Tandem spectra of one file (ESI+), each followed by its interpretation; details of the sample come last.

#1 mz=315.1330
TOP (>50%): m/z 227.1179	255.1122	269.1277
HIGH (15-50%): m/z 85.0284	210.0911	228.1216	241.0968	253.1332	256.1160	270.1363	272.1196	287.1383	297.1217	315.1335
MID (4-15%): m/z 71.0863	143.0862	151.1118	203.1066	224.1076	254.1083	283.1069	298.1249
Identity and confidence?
C17H19N2O4+; most likely C17H18N2O4 as [M+H]+. No structure assigned. Estimated probability 0.91. Elutes at 2.5 min.
Peak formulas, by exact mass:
315.1335 C17H19N2O4+ (precursor)
297.1217 C17H17N2O3+ (loss of H2O)
287.1383 C16H19N2O3+ (loss of CO)
283.1069 C16H15N2O3+ (loss of CH4O)
269.1277 C16H17N2O2+ (loss of CH2O2)
255.1122 C15H15N2O2+ (loss of C2H4O2)
253.1332 C16H17N2O+ (loss of CH2O3)
241.0968 C14H13N2O2+ (loss of C3H6O2)
227.1179 C14H15N2O+ (loss of C3H4O3)
224.1076 C15H14NO+ (loss of C2H5NO3)
210.0911 C14H12NO+
203.1066 C13H15O2+
151.1118 C10H15O+
143.0862 C11H11+
85.0284 C4H5O2+
71.0863 C5H11+
Possible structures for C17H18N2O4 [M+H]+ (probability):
C=CC1=C(C)C(=O)NC1=Cc1[nH]c(C=O)c(CCC(=O)O)c1C (0.18)
C=CC1=C(C)C(=Cc2[nH]c(C=O)c(CCC(=O)O)c2C)NC1=O (0.09)
something else (0.73)

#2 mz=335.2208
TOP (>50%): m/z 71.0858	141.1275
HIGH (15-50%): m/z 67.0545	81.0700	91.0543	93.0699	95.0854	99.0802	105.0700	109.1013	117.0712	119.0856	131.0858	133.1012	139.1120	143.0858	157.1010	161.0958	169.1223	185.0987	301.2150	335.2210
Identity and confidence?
Ion formula C20H31O4+; adduct and structure open. Estimated probability 1.00. Elutes at 2.6 min.
Peak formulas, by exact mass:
335.2210 C20H31O4+ (precursor)
169.1223 C10H17O2+
161.0958 C11H13O+
157.1010 C12H13+
143.0858 C11H11+
141.1275 C9H17O+
139.1120 C9H15O+
133.1012 C10H13+
131.0858 C10H11+
119.0856 C9H11+
117.0712 C9H9+
109.1013 C8H13+
105.0700 C8H9+
99.0802 C6H11O+
95.0854 C7H11+
93.0699 C7H9+
91.0543 C7H7+
81.0700 C6H9+
71.0858 C5H11+
67.0545 C5H7+

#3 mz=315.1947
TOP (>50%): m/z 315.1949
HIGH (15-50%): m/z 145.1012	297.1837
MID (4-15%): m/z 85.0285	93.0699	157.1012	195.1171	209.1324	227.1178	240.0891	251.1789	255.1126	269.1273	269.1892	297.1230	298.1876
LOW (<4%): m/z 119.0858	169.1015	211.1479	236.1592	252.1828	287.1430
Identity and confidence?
Ion formula C20H27O3+; adduct and structure open. Estimated probability 0.99. Elutes at 2.6 min.
Peak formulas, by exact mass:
315.1949 C20H27O3+ (precursor)
297.1837 C20H25O2+ (loss of H2O)
269.1892 C19H25O+ (loss of CH2O2)
251.1789 C19H23+ (loss of CH2O2 + H2O)
211.1479 C16H19+
209.1324 C16H17+
195.1171 C15H15+
169.1015 C13H13+
157.1012 C12H13+
145.1012 C11H13+
119.0858 C9H11+
93.0699 C7H9+
85.0285 C4H5O2+
Possible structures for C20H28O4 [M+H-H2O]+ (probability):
CC(C)(O)c1ccc2c(c1)C(O)CC1C(C)(C(=O)O)CCCC21C (0.18)
CC(C)(O)c1ccc2c(c1)CCC1C(C)(C(=O)O)CCC(O)C21C (0.03)
something else (0.79)

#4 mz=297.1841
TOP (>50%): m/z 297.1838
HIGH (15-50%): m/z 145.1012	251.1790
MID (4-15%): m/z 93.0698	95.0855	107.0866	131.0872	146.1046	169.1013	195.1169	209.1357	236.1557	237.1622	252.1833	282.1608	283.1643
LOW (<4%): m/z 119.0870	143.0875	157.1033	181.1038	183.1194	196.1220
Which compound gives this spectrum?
Ion formula C20H25O2+; adduct and structure open. Class: Prenol lipids. Estimated probability 1.00. Elutes at 2.6 min.
Peak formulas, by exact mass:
297.1838 C20H25O2+ (precursor)
251.1790 C19H23+ (loss of CH2O2)
237.1622 C18H21+ (loss of C2H4O2)
195.1169 C15H15+
169.1013 C13H13+
145.1012 C11H13+
107.0866 C8H11+
95.0855 C7H11+
93.0698 C7H9+

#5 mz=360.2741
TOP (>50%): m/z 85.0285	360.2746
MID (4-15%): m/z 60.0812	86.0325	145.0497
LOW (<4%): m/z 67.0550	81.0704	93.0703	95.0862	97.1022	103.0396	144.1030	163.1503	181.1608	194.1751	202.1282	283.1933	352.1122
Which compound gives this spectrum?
[M+H]+ of CAR 12:0;O, C19H37NO5 (rule-based lipid annotation). Elutes at 2.6 min.
Peak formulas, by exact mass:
360.2746 C19H38NO5+ (precursor)
145.0497 C6H9O4+
85.0285 C4H5O2+
60.0812 C3H10N+

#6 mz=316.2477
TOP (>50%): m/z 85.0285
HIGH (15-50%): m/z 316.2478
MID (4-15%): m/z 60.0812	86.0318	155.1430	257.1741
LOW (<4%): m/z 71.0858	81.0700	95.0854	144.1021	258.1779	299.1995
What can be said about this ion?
[M+H]+ of CAR 10:0, C17H33NO4; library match, given at the level the spectrum supports. Class: acylcarnitine. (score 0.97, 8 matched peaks). Elutes at 2.7 min.
Peak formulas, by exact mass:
316.2478 C17H34NO4+ (precursor)
257.1741 C14H25O4+ (loss of C3H9N)
155.1430 C10H19O+
144.1021 C7H14NO2+
95.0854 C7H11+
85.0285 C4H5O2+
81.0700 C6H9+
71.0858 C5H11+
60.0812 C3H10N+

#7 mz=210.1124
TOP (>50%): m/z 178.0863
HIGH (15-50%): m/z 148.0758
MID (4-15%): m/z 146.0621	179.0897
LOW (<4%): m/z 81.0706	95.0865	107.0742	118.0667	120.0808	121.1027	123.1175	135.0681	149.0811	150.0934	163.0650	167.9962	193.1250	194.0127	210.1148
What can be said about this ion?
C11H16NO3+; most likely C11H15NO3 as [M+H]+. No structure assigned. Estimated probability 0.96. Elutes at 2.7 min.
Peak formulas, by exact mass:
210.1148 C11H16NO3+ (precursor)
178.0863 C10H12NO2+ (loss of CH4O)
148.0758 C9H10NO+ (loss of C2H6O2)

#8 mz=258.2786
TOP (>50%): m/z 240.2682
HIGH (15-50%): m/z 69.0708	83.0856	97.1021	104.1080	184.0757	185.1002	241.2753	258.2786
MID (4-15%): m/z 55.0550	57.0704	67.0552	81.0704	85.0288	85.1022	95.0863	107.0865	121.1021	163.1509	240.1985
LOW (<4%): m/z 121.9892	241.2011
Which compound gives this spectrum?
C16H36NO+; most likely C16H35NO as [M+H]+. No structure assigned. Estimated probability 0.93. Elutes at 2.7 min.
Peak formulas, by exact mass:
258.2786 C16H36NO+ (precursor)
240.2682 C16H34N+ (loss of H2O)
104.1080 C5H14NO+
97.1021 C7H13+
95.0863 C7H11+
85.1022 C6H13+
83.0856 C6H11+
81.0704 C6H9+
69.0708 C5H9+
67.0552 C5H7+
57.0704 C4H9+
55.0550 C4H7+
Possible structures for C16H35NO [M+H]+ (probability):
1-aminohexadecan-2-ol, CCCCCCCCCCCCCCC(O)CN (0.22)
CCCCCCCCCCCCC(O)CCCN (in silico) (0.03)
something else (0.75)

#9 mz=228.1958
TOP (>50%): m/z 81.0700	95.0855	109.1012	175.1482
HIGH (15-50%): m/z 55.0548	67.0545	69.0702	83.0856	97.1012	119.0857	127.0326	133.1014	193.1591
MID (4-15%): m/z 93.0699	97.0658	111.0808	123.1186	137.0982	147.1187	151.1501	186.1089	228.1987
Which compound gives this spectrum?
Ion formula C13H26NO2+; adduct and structure open. Class: Fatty Acyls. Estimated probability 1.00. Elutes at 2.7 min.
Peak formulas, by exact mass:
193.1591 C13H21O+ (loss of H2O + NH3)
175.1482 C13H19+ (loss of 2 H2O + NH3)
133.1014 C10H13+ (loss of C3H13NO2)
119.0857 C9H11+
111.0808 C7H11O+
109.1012 C8H13+
97.1012 C7H13+
97.0658 C6H9O+
95.0855 C7H11+
93.0699 C7H9+
83.0856 C6H11+
81.0700 C6H9+
69.0702 C5H9+
67.0545 C5H7+
55.0548 C4H7+

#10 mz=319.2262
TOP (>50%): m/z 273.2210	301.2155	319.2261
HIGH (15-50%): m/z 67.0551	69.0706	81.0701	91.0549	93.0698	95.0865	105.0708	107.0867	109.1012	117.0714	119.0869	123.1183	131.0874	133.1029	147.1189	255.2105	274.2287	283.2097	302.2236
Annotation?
Ion formula C20H31O3+; adduct and structure open. Class: Prenol lipids. Estimated probability 1.00. Elutes at 2.7 min.
Peak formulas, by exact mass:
319.2261 C20H31O3+ (precursor)
301.2155 C20H29O2+ (loss of H2O)
273.2210 C19H29O+ (loss of CH2O2)
255.2105 C19H27+ (loss of CH2O2 + H2O)
119.0869 C9H11+
109.1012 C8H13+
107.0867 C8H11+
105.0708 C8H9+
95.0865 C7H11+
93.0698 C7H9+
91.0549 C7H7+
81.0701 C6H9+
69.0706 C5H9+
67.0551 C5H7+

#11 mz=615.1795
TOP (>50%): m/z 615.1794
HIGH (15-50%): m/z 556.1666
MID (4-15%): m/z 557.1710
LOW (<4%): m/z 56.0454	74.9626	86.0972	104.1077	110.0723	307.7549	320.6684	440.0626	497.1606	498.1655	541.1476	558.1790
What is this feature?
No confident match or formula. Elutes at 2.8 min.

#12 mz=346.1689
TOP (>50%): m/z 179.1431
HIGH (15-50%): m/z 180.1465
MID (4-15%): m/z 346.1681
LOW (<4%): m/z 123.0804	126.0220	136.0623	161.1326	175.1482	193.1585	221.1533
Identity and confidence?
Ion formula C16H28NO5S+; adduct and structure open. Estimated probability 0.92. Elutes at 2.8 min.
Peak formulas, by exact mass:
346.1681 C16H28NO5S+ (precursor)
179.1431 C12H19O+

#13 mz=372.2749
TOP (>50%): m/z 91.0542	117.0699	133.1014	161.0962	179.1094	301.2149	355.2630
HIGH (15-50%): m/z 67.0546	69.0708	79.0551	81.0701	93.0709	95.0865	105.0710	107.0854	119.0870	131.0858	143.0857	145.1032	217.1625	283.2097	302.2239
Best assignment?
C20H38NO5+; most likely C20H34O5 as [M+NH4]+. No structure assigned. Estimated probability 0.95. Elutes at 2.8 min.
Peak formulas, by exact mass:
301.2149 C20H29O2+ (loss of H9NO3)
161.0962 C11H13O+
143.0857 C11H11+
133.1014 C10H13+
131.0858 C10H11+
117.0699 C9H9+
107.0854 C8H11+
105.0710 C8H9+
95.0865 C7H11+
93.0709 C7H9+
91.0542 C7H7+
81.0701 C6H9+
79.0551 C6H7+
69.0708 C5H9+
67.0546 C5H7+

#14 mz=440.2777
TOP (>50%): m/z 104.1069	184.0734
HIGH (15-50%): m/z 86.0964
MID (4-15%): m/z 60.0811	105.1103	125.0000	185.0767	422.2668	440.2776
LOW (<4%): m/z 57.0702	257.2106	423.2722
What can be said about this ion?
lysophosphatidylcholine; LPC 12:0; C20H42NO7P; [M+H]+. Elutes at 2.8 min.
Peak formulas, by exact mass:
440.2776 C20H43NO7P+ (precursor)
422.2668 C20H41NO6P+ (loss of H2O)
184.0734 C5H15NO4P+
125.0000 C2H6O4P+
104.1069 C5H14NO+
86.0964 C5H12N+
60.0811 C3H10N+

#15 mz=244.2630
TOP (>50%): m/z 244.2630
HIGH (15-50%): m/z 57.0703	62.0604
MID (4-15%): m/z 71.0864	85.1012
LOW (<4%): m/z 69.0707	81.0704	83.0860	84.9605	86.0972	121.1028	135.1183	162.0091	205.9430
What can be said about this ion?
C15H34NO+; most likely C15H33NO as [M+H]+. No structure assigned. Estimated probability 0.98. Elutes at 2.9 min.
Peak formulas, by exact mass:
244.2630 C15H34NO+ (precursor)
85.1012 C6H13+
81.0704 C6H9+
71.0864 C5H11+
69.0707 C5H9+
62.0604 C2H8NO+
57.0703 C4H9+
Possible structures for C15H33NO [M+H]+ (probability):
2-(tridecan-2-ylamino)ethanol, CCCCCCCCCCCC(C)NCCO (0.16)
something else (0.84)

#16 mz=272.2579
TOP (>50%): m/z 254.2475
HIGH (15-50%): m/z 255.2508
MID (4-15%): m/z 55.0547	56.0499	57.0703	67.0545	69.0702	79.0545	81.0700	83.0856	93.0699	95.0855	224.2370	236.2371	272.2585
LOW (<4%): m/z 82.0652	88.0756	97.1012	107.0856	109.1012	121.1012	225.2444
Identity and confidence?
Level 3: related to SPB 17:1;O2, with -CH2 (-14.0157 Da). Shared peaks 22, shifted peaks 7. That gives C16H33NO2 ([M+H]+). The link is tentative. Elutes at 2.9 min.
Peak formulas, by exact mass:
272.2585 C16H34NO2+ (precursor)
254.2475 C16H32NO+ (loss of H2O)
236.2371 C16H30N+ (loss of 2 H2O)
224.2370 C15H30N+ (loss of CH4O2)
121.1012 C9H13+
109.1012 C8H13+
107.0856 C8H11+
97.1012 C7H13+
95.0855 C7H11+
93.0699 C7H9+
83.0856 C6H11+
82.0652 C5H8N+
81.0700 C6H9+
79.0545 C6H7+
69.0702 C5H9+
67.0545 C5H7+
57.0703 C4H9+
56.0499 C3H6N+
55.0547 C4H7+

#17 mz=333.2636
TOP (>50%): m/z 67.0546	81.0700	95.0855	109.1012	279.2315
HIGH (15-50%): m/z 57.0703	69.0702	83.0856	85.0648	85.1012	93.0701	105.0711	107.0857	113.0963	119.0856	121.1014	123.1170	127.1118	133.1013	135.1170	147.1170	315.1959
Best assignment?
C18H37O5+; most likely C18H36O5 as [M+H]+. No structure assigned. Class: Fatty Acyls. Estimated probability 0.96. Elutes at 2.9 min.
Peak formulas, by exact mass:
279.2315 C18H31O2+ (loss of 3 H2O)
147.1170 C11H15+
135.1170 C10H15+
133.1013 C10H13+
127.1118 C8H15O+
123.1170 C9H15+
121.1014 C9H13+
119.0856 C9H11+
113.0963 C7H13O+
109.1012 C8H13+
107.0857 C8H11+
105.0711 C8H9+
95.0855 C7H11+
93.0701 C7H9+
85.1012 C6H13+
85.0648 C5H9O+
83.0856 C6H11+
81.0700 C6H9+
69.0702 C5H9+
67.0546 C5H7+
57.0703 C4H9+
Possible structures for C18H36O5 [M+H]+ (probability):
CCCCCC(O)C(O)CC(O)CCCCCCCCC(=O)O (in silico) (0.05)
9,10,13-trihydroxystearic acid, CCCCCC(O)CCC(O)C(O)CCCCCCCC(=O)O (0.04)
9,12,13-trihydroxyoctadecanoic acid, CCCCCC(O)C(O)CCC(O)CCCCCCCC(=O)O (in silico) (0.03)
something else (0.88)

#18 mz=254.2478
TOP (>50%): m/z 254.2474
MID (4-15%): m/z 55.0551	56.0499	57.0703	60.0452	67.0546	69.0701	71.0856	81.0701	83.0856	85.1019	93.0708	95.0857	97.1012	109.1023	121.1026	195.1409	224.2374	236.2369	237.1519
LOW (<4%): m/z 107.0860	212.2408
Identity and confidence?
Ion formula C16H32NO+; adduct and structure open. Estimated probability 1.00. May be an in-source fragment of scan 16. Elutes at 2.9 min.
Peak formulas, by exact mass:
254.2474 C16H32NO+ (precursor)
236.2369 C16H30N+ (loss of H2O)
224.2374 C15H30N+ (loss of CH2O)
109.1023 C8H13+
107.0860 C8H11+
97.1012 C7H13+
95.0857 C7H11+
93.0708 C7H9+
85.1019 C6H13+
83.0856 C6H11+
81.0701 C6H9+
71.0856 C5H11+
69.0701 C5H9+
67.0546 C5H7+
60.0452 C2H6NO+
57.0703 C4H9+
56.0499 C3H6N+
55.0551 C4H7+

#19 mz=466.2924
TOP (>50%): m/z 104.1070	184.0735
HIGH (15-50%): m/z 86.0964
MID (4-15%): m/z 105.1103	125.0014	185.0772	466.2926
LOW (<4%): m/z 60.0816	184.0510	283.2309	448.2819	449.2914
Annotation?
LPC 14:1, C22H44NO7P, [M+H]+; lysophosphatidylcholine by its class-specific fragments. Elutes at 2.9 min.
Peak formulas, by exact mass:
466.2926 C22H45NO7P+ (precursor)
184.0735 C5H15NO4P+
104.1070 C5H14NO+
86.0964 C5H12N+

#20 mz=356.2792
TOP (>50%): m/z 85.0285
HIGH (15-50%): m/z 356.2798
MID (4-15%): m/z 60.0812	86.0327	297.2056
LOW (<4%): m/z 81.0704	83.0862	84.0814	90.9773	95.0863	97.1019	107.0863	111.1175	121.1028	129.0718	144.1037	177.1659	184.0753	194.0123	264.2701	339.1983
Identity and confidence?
acylcarnitine; CAR 13:1; C20H37NO4; [M+H]+. Elutes at 3.0 min.
Peak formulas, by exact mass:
356.2798 C20H38NO4+ (precursor)
297.2056 C17H29O4+ (loss of C3H9N)
85.0285 C4H5O2+
60.0812 C3H10N+

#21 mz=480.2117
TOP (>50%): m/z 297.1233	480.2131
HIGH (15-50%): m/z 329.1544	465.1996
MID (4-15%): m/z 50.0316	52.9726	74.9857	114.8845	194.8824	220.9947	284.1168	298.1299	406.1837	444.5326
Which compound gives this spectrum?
Unassigned. Elutes at 3.0 min.

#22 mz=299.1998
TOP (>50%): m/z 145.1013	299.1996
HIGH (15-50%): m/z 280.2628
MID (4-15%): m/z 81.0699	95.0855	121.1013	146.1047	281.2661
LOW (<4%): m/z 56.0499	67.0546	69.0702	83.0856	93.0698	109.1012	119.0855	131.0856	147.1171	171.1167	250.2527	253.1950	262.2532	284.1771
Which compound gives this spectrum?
Ion formula C20H27O2+; adduct and structure open. Estimated probability 1.00. Elutes at 3.0 min.
Peak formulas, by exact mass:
299.1996 C20H27O2+ (precursor)
253.1950 C19H25+ (loss of CH2O2)
171.1167 C13H15+
147.1171 C11H15+
145.1013 C11H13+
131.0856 C10H11+
121.1013 C9H13+
119.0855 C9H11+
109.1012 C8H13+
95.0855 C7H11+
93.0698 C7H9+
83.0856 C6H11+
81.0699 C6H9+
69.0702 C5H9+
67.0546 C5H7+
Possible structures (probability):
CC(C)(O)c1ccc2c(c1)CCC1C(C)(C(=O)O)CCCC21C as [M+H-H2O]+ (0.24)
C=CCc1ccc2c(c1)CCC1C(C)(C(=O)O)CCCC21C as [M+H]+ (0.05)
3,4-didehydroretinoic acid, CC(C=CC1=C(C)C=CCC1(C)C)=CC=CC(C)=CC(=O)O as [M+H]+ (0.04)
something else (0.67)

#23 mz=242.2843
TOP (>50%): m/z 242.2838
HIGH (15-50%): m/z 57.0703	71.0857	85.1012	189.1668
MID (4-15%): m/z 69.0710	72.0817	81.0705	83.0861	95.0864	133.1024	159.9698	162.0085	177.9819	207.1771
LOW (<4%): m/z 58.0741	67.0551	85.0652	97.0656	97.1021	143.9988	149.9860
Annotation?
Ion formula C16H36N+; adduct and structure open. Class: Organonitrogen compounds. Estimated probability 1.00. Elutes at 3.1 min.
Peak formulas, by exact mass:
242.2838 C16H36N+ (precursor)
97.1021 C7H13+
85.1012 C6H13+
83.0861 C6H11+
72.0817 C4H10N+
71.0857 C5H11+
69.0710 C5H9+
57.0703 C4H9+

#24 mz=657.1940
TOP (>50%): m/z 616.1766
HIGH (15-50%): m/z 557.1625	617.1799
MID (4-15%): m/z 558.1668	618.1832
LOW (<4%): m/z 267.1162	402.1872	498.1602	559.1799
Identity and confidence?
Not annotated. Elutes at 3.1 min.

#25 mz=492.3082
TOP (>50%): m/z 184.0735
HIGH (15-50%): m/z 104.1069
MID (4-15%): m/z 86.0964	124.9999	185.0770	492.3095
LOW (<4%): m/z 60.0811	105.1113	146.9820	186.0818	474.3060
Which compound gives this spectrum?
LPC 16:2, C24H46NO7P, [M+H]+; lysophosphatidylcholine by its class-specific fragments. Double-bond position and branching are not determined. Elutes at 3.1 min.
Peak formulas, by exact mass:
492.3095 C24H47NO7P+ (precursor)
184.0735 C5H15NO4P+
124.9999 C2H6O4P+
104.1069 C5H14NO+
86.0964 C5H12N+

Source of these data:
Species: Mus musculus
Mass spectrometer: Q-Exactive
Preparation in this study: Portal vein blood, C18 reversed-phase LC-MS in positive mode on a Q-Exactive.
Medium: high-fat diet
Time: 4 weeks
Treatment: intermittent hypoxia (IHH)
Latitude and longitude as deposited: 32.84 N, 117.26 W
Material: portal vein blood
Method: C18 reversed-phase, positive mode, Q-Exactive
Genotype: LDLR knockout
Title: Mouse Blood Metabolites
Accession: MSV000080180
